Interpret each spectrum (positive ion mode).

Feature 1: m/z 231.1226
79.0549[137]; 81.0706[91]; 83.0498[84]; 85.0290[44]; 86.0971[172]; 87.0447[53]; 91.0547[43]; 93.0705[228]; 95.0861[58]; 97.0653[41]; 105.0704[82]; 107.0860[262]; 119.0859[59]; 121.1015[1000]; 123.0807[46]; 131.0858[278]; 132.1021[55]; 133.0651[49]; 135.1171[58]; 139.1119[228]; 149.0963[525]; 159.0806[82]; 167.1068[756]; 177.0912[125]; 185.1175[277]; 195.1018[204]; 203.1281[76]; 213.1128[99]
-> Best formula C11H18O5 as [M+H]+; not identified further. It comes off at 3.7 min.
Fragment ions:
79.0549 = C6H7+
81.0706 = C6H9+
83.0498 = C5H7O+
85.0290 = C4H5O2+
87.0447 = C4H7O2+
91.0547 = C7H7+
93.0705 = C7H9+
95.0861 = C7H11+
97.0653 = C6H9O+
105.0704 = C8H9+
107.0860 = C8H11+
119.0859 = C9H11+
121.1015 = C9H13+
123.0807 = C8H11O+
131.0858 = C10H11+
133.0651 = C9H9O+ (C2H10O4 lost)
135.1171 = C10H15+ (CH4O5 lost)
139.1119 = C9H15O+ (C2H4O4 lost)
149.0963 = C10H13O+ (CH6O4 lost)
159.0806 = C11H11O+ (H8O4 lost)
167.1068 = C10H15O2+ (CH2O2 + H2O lost)
177.0912 = C11H13O2+ (3 H2O lost)
185.1175 = C10H17O3+ (CH2O2 lost)
195.1018 = C11H15O3+ (2 H2O lost)
203.1281 = C10H19O4+ (CO lost)
213.1128 = C11H17O4+ (H2O lost)

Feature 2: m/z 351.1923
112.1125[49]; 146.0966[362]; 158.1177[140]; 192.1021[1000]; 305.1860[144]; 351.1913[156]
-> Ion C18H27N2O5+, likely [M+H]+ of C18H26N2O5; structure open. Likely class: Carboxylic acids and derivatives. (p = 0.98). It comes off at 3.7 min.
Structure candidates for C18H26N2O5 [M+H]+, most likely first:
7% CC(C)CC(NC(=O)C(C)NC(Cc1ccccc1)C(=O)O)C(=O)O (in silico)
6% CCC(C)C(NC(=O)C(C)NC(Cc1ccccc1)C(=O)O)C(=O)O (in silico)
87% something else
Fragment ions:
112.1125 = C7H14N+
146.0966 = C10H12N+
158.1177 = C8H16NO2+
192.1021 = C11H14NO2+
305.1860 = C17H25N2O3+ (CH2O2 lost)
351.1913 = C18H27N2O5+ precursor

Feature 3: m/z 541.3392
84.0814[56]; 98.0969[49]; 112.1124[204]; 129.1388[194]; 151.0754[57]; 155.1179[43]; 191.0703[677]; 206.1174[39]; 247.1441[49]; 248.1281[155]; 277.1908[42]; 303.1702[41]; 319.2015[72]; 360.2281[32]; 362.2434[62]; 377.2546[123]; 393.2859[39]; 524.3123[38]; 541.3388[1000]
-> Ion C30H45N4O5+, likely [M+H]+ of C30H44N4O5; structure open. (p = 0.90). It comes off at 3.5 min.
Fragment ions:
84.0814 = C5H10N+
98.0969 = C6H12N+
112.1124 = C7H14N+
129.1388 = C7H17N2+
151.0754 = C9H11O2+
155.1179 = C8H15N2O+
191.0703 = C11H11O3+
206.1174 = C12H16NO2+
247.1441 = C14H19N2O2+
248.1281 = C14H18NO3+
277.1908 = C16H25N2O2+
303.1702 = C17H23N2O3+
319.2015 = C18H27N2O3+
360.2281 = C20H30N3O3+
362.2434 = C20H32N3O3+
377.2546 = C20H33N4O3+
393.2859 = C21H37N4O3+
524.3123 = C30H42N3O5+ (NH3 lost)
541.3388 = C30H45N4O5+ precursor

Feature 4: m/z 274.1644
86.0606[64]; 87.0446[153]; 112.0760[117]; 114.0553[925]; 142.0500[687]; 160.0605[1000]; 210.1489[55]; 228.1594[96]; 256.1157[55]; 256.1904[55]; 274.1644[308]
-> Ion C13H24NO5+, likely [M+H]+ of C13H23NO5; structure open. Likely class: Carboxylic acids and derivatives. (p = 0.99). It comes off at 3.4 min.
Structure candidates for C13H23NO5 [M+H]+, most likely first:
21% CCCCCC(=O)CC(NCCCC(=O)O)C(=O)O (in silico)
79% something else
Fragment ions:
86.0606 = C4H8NO+
87.0446 = C4H7O2+
112.0760 = C6H10NO+
114.0553 = C5H8NO2+
142.0500 = C6H8NO3+
160.0605 = C6H10NO4+
210.1489 = C12H20NO2+ (CH2O2 + H2O lost)
228.1594 = C12H22NO3+ (CH2O2 lost)
274.1644 = C13H24NO5+ precursor

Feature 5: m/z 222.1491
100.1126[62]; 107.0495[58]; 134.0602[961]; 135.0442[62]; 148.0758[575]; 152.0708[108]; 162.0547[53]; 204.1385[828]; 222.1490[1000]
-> Ion formula C13H20NO2+; adduct and structure open. Likely class: Organooxygen compounds. (p = 1.00). It comes off at 3.6 min.
Fragment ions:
100.1126 = C6H14N+
107.0495 = C7H7O+
134.0602 = C8H8NO+ (C5H12O lost)
135.0442 = C8H7O2+ (C5H13N lost)
148.0758 = C9H10NO+ (C4H10O lost)
152.0708 = C8H10NO2+ (C5H10 lost)
204.1385 = C13H18NO+ (H2O lost)
222.1490 = C13H20NO2+ precursor

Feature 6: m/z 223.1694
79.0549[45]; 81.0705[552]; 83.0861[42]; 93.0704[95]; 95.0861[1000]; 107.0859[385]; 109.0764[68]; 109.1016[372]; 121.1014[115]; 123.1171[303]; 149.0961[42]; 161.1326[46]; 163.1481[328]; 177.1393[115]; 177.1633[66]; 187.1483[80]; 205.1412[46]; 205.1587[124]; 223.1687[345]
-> Ion formula C14H23O2+; adduct and structure open. (p = 1.00). It comes off at 3.6 min.
Fragment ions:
79.0549 = C6H7+
81.0705 = C6H9+
83.0861 = C6H11+
93.0704 = C7H9+
95.0861 = C7H11+
107.0859 = C8H11+
109.1016 = C8H13+
121.1014 = C9H13+
123.1171 = C9H15+
149.0961 = C10H13O+ (C4H10O lost)
161.1326 = C12H17+ (C2H6O2 lost)
163.1481 = C12H19+ (C2H4O2 lost)
177.1633 = C13H21+ (CH2O2 lost)
187.1483 = C14H19+ (2 H2O lost)
205.1587 = C14H21O+ (H2O lost)
223.1687 = C14H23O2+ precursor

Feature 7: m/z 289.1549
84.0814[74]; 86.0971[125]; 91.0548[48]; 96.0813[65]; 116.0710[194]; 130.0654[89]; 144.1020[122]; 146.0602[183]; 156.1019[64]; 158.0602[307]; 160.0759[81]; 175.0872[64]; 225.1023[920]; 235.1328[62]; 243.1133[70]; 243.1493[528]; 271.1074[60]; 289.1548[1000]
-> Ion C16H21N2O3+, likely [M+H]+ of C16H20N2O3; structure open. (p = 0.90). It comes off at 3.7 min.
Fragment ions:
84.0814 = C5H10N+
86.0971 = C5H12N+
91.0548 = C7H7+
96.0813 = C6H10N+
116.0710 = C5H10NO2+
130.0654 = C9H8N+
144.1020 = C7H14NO2+
146.0602 = C9H8NO+
156.1019 = C8H14NO2+
158.0602 = C10H8NO+
160.0759 = C10H10NO+
175.0872 = C10H11N2O+
225.1023 = C14H13N2O+ (C2H8O2 lost)
235.1328 = C14H19O3+ (C2H2N2 lost)
243.1133 = C14H15N2O2+ (C2H6O lost)
243.1493 = C15H19N2O+ (CH2O2 lost)
289.1548 = C16H21N2O3+ precursor

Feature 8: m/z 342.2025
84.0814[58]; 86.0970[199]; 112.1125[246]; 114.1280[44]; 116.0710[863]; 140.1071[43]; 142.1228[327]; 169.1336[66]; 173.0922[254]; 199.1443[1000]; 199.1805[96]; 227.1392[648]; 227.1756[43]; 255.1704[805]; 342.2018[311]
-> Ion C16H28N3O5+, likely [M+H]+ of C16H27N3O5; structure open. (p = 0.77). It comes off at 3.5 min.
Fragment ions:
84.0814 = C5H10N+
86.0970 = C5H12N+
112.1125 = C7H14N+
114.1280 = C7H16N+
116.0710 = C5H10NO2+
140.1071 = C8H14NO+
142.1228 = C8H16NO+
169.1336 = C9H17N2O+
173.0922 = C7H13N2O3+
199.1443 = C10H19N2O2+
199.1805 = C11H23N2O+
227.1392 = C11H19N2O3+
227.1756 = C12H23N2O2+
255.1704 = C13H23N2O3+ (C3H5NO2 lost)
342.2018 = C16H28N3O5+ precursor

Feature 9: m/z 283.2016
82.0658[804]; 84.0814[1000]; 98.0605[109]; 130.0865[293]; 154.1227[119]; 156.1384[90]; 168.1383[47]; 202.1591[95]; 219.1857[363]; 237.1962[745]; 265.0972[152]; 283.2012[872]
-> Ion formula C15H27N2O3+; adduct and structure open. Likely class: Carboxylic acids and derivatives. (p = 0.96). It comes off at 3.6 min.
Fragment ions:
82.0658 = C5H8N+
84.0814 = C5H10N+
98.0605 = C5H8NO+
130.0865 = C6H12NO2+
154.1227 = C9H16NO+
156.1384 = C9H18NO+
168.1383 = C10H18NO+
202.1591 = C14H20N+ (CH7NO3 lost)
219.1857 = C14H23N2+ (CH2O2 + H2O lost)
237.1962 = C14H25N2O+ (CH2O2 lost)
283.2012 = C15H27N2O3+ precursor

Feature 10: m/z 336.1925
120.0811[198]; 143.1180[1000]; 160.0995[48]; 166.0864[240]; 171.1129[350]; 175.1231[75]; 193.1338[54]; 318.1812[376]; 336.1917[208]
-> Ion C17H26N3O4+, likely [M+H]+ of C17H25N3O4; structure open. (p = 0.96). It comes off at 3.5 min.
Structure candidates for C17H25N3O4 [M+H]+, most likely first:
10% Gly-Leu-Phe, CC(C)CC(NC(=O)CN)C(=O)NC(Cc1ccccc1)C(=O)O
5% Leu-Gly-Phe, CC(C)CC(N)C(=O)NCC(=O)NC(Cc1ccccc1)C(=O)O
4% Val-Ala-Phe, CC(NC(=O)C(N)C(C)C)C(=O)NC(Cc1ccccc1)C(=O)O
81% something else
Fragment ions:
120.0811 = C8H10N+
143.1180 = C7H15N2O+
166.0864 = C9H12NO2+
171.1129 = C8H15N2O2+
175.1231 = C11H15N2+
193.1338 = C11H17N2O+
318.1812 = C17H24N3O3+ (H2O lost)
336.1917 = C17H26N3O4+ precursor

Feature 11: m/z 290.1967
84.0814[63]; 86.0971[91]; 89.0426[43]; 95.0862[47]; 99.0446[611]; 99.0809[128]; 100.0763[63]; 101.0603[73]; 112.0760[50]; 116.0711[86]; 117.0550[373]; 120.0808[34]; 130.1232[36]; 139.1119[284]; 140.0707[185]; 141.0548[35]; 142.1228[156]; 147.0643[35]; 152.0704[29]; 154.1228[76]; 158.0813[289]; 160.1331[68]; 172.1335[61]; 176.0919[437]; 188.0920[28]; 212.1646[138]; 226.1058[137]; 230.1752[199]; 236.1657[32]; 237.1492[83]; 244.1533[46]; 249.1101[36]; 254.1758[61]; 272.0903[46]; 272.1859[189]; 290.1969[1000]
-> Ion formula C14H28NO5+; adduct and structure open. (p = 0.95). It comes off at 3.7 min.
Fragment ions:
84.0814 = C5H10N+
86.0971 = C5H12N+
95.0862 = C7H11+
99.0446 = C5H7O2+
99.0809 = C6H11O+
100.0763 = C5H10NO+
101.0603 = C5H9O2+
112.0760 = C6H10NO+
116.0711 = C5H10NO2+
117.0550 = C5H9O3+
120.0808 = C8H10N+
130.1232 = C7H16NO+
139.1119 = C9H15O+
140.0707 = C7H10NO2+
141.0548 = C7H9O3+
142.1228 = C8H16NO+
152.0704 = C8H10NO2+
154.1228 = C9H16NO+
158.0813 = C7H12NO3+
160.1331 = C8H18NO2+
172.1335 = C9H18NO2+
176.0919 = C7H14NO4+
188.0920 = C8H14NO4+
212.1646 = C12H22NO2+ (C2H6O3 lost)
230.1752 = C12H24NO3+ (C2H4O2 lost)
236.1657 = C14H22NO2+ (3 H2O lost)
237.1492 = C14H21O3+ (2 H2O + NH3 lost)
254.1758 = C14H24NO3+ (2 H2O lost)
272.1859 = C14H26NO4+ (H2O lost)
290.1969 = C14H28NO5+ precursor

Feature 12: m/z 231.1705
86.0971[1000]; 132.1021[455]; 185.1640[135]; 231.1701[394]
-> Ion formula C11H23N2O3+; adduct and structure open. Likely class: Carboxylic acids and derivatives. Possibly formed in the source. (p = 1.00). It comes off at 3.7 min.
Fragment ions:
86.0971 = C5H12N+
132.1021 = C6H14NO2+ (C5H9NO lost)
231.1701 = C11H23N2O3+ precursor

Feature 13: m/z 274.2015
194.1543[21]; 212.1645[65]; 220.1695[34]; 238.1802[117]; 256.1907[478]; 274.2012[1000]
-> Ion C14H28NO4+, likely [M+H]+ of C14H27NO4; structure open. (p = 0.96). It comes off at 3.5 min.
Fragment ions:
194.1543 = C12H20NO+ (C2H8O3 lost)
212.1645 = C12H22NO2+ (C2H6O2 lost)
220.1695 = C14H22NO+ (3 H2O lost)
238.1802 = C14H24NO2+ (2 H2O lost)
256.1907 = C14H26NO3+ (H2O lost)
274.2012 = C14H28NO4+ precursor

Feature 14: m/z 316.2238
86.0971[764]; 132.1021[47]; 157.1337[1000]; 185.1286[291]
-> Ion C15H30N3O4+, likely [M+H]+ of C15H29N3O4; structure open. (p = 0.99). It comes off at 3.6 min.
Structure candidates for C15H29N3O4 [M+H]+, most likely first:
8% Ala-Ile-Ile, CCC(C)C(NC(=O)C(NC(=O)C(C)N)C(C)CC)C(=O)O
6% Ala-Ile-Leu, CCC(C)C(NC(=O)C(C)N)C(=O)NC(CC(C)C)C(=O)O
5% Ala-Leu-Ile, CCC(C)C(NC(=O)C(CC(C)C)NC(=O)C(C)N)C(=O)O
3% Ala-Leu-Leu, CC(C)CC(NC(=O)C(CC(C)C)NC(=O)C(C)N)C(=O)O
78% something else
Fragment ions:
86.0971 = C5H12N+
132.1021 = C6H14NO2+
157.1337 = C8H17N2O+
185.1286 = C9H17N2O2+

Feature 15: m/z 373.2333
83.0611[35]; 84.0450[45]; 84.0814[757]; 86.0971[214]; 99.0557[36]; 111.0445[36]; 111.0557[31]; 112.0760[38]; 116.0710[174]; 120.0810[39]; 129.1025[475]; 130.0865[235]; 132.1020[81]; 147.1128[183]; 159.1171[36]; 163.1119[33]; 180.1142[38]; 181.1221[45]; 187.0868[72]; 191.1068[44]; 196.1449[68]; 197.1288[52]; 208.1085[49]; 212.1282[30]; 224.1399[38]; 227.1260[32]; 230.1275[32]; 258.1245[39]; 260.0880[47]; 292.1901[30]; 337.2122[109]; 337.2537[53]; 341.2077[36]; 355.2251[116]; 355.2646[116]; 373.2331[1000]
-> Ion C18H33N2O6+, likely [M+H]+ of C18H32N2O6; structure open. Likely class: Carboxylic acids and derivatives. (p = 0.97). It comes off at 3.6 min.
Fragment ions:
83.0611 = C4H7N2+
84.0450 = C4H6NO+
84.0814 = C5H10N+
86.0971 = C5H12N+
99.0557 = C4H7N2O+
111.0445 = C6H7O2+
111.0557 = C5H7N2O+
112.0760 = C6H10NO+
116.0710 = C5H10NO2+
120.0810 = C8H10N+
129.1025 = C6H13N2O+
130.0865 = C6H12NO2+
132.1020 = C6H14NO2+
147.1128 = C6H15N2O2+
159.1171 = C12H15+
163.1119 = C11H15O+
181.1221 = C11H17O2+
187.0868 = C11H11N2O+
191.1068 = C12H15O2+
197.1288 = C10H17N2O2+
212.1282 = C11H18NO3+
292.1901 = C17H26NO3+ (CH7NO3 lost)
337.2122 = C18H29N2O4+ (2 H2O lost)
341.2077 = C17H29N2O5+ (CH4O lost)
355.2251 = C18H31N2O5+ (H2O lost)
373.2331 = C18H33N2O6+ precursor

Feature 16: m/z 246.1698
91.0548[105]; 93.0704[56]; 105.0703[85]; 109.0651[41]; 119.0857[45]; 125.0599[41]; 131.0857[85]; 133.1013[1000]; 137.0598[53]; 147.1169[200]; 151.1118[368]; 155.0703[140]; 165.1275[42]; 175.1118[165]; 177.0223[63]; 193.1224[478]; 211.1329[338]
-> Ion C12H24NO4+, likely [M+NH4]+ of C12H20O4; structure open. (p = 0.99). It comes off at 3.5 min.
Structure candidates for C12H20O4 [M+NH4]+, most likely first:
19% 11-hydroxy-9,10-dihydrojasmonic acid, CC(O)CCCC1C(=O)CCC1CC(=O)O
3% 12-hydroxy-9,10-dihydrojasmonic acid, O=C(O)CC1CCC(=O)C1CCCCCO
78% something else
Fragment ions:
91.0548 = C7H7+
93.0704 = C7H9+
105.0703 = C8H9+
109.0651 = C7H9O+
119.0857 = C9H11+
125.0599 = C7H9O2+
131.0857 = C10H11+
133.1013 = C10H13+
147.1169 = C11H15+ (CH9NO4 lost)
151.1118 = C10H15O+ (C2H9NO3 lost)
165.1275 = C11H17O+ (CH7NO3 lost)
175.1118 = C12H15O+ (H9NO3 lost)
193.1224 = C12H17O2+ (2 H2O + NH3 lost)
211.1329 = C12H19O3+ (H2O + NH3 lost)

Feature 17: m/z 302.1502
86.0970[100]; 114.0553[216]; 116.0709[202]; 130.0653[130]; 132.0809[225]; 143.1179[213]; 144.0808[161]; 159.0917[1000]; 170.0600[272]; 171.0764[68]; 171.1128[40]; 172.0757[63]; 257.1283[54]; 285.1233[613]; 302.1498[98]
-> C16H19N3O3, [M+H]+: trp-pro or an isomer (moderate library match). O=C(O)C1CCCN1C(=O)C(N)Cc1c[nH]c2ccccc12. (Organic acids and derivatives / Carboxylic acids and derivatives). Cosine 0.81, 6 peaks. It comes off at 3.5 min.
Fragment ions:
132.0809 = C9H10N+
144.0808 = C10H10N+
159.0917 = C10H11N2+
170.0600 = C11H8NO+
257.1283 = C15H17N2O2+ (CH3NO lost)
285.1233 = C16H17N2O3+ (NH3 lost)
302.1498 = C16H20N3O3+ precursor

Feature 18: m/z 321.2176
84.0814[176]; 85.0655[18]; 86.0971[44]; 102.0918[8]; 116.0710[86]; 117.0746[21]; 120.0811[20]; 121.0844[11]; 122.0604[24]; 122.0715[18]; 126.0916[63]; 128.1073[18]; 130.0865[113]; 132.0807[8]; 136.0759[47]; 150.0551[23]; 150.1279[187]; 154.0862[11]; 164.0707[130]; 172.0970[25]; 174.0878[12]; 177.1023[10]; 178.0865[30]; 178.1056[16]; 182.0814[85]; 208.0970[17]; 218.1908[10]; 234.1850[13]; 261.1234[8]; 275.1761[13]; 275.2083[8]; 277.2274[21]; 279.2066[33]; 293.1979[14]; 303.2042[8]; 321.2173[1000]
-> Ion C18H29N2O3+, likely [M+H]+ of C18H28N2O3; structure open. Likely class: Carboxylic acids and derivatives. (p = 0.97). It comes off at 3.7 min.
Fragment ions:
84.0814 = C5H10N+
85.0655 = C5H9O+
86.0971 = C5H12N+
102.0918 = C5H12NO+
116.0710 = C5H10NO2+
120.0811 = C8H10N+
122.0604 = C7H8NO+
126.0916 = C7H12NO+
128.1073 = C7H14NO+
130.0865 = C6H12NO2+
132.0807 = C9H10N+
136.0759 = C8H10NO+
150.0551 = C8H8NO2+
150.1279 = C10H16N+
154.0862 = C8H12NO2+
164.0707 = C9H10NO2+
172.0970 = C8H14NO3+
177.1023 = C10H13N2O+
178.0865 = C10H12NO2+
182.0814 = C9H12NO3+
208.0970 = C11H14NO3+
218.1908 = C15H24N+
234.1850 = C15H24NO+ (C3H5NO2 lost)
275.1761 = C16H23N2O2+ (C2H6O lost)
277.2274 = C17H29N2O+ (CO2 lost)
279.2066 = C16H27N2O2+ (C2H2O lost)
321.2173 = C18H29N2O3+ precursor

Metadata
Organism or sample type: Mus musculus
Acquired on: Q Exactive
Preparation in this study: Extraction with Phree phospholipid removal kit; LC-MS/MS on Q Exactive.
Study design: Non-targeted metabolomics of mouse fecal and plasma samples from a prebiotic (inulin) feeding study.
Material: feces
Extract: Phree phospholipid removal kit
Treatment: inulin prebiotic
Study: Plasma and Fecal Samples
Repository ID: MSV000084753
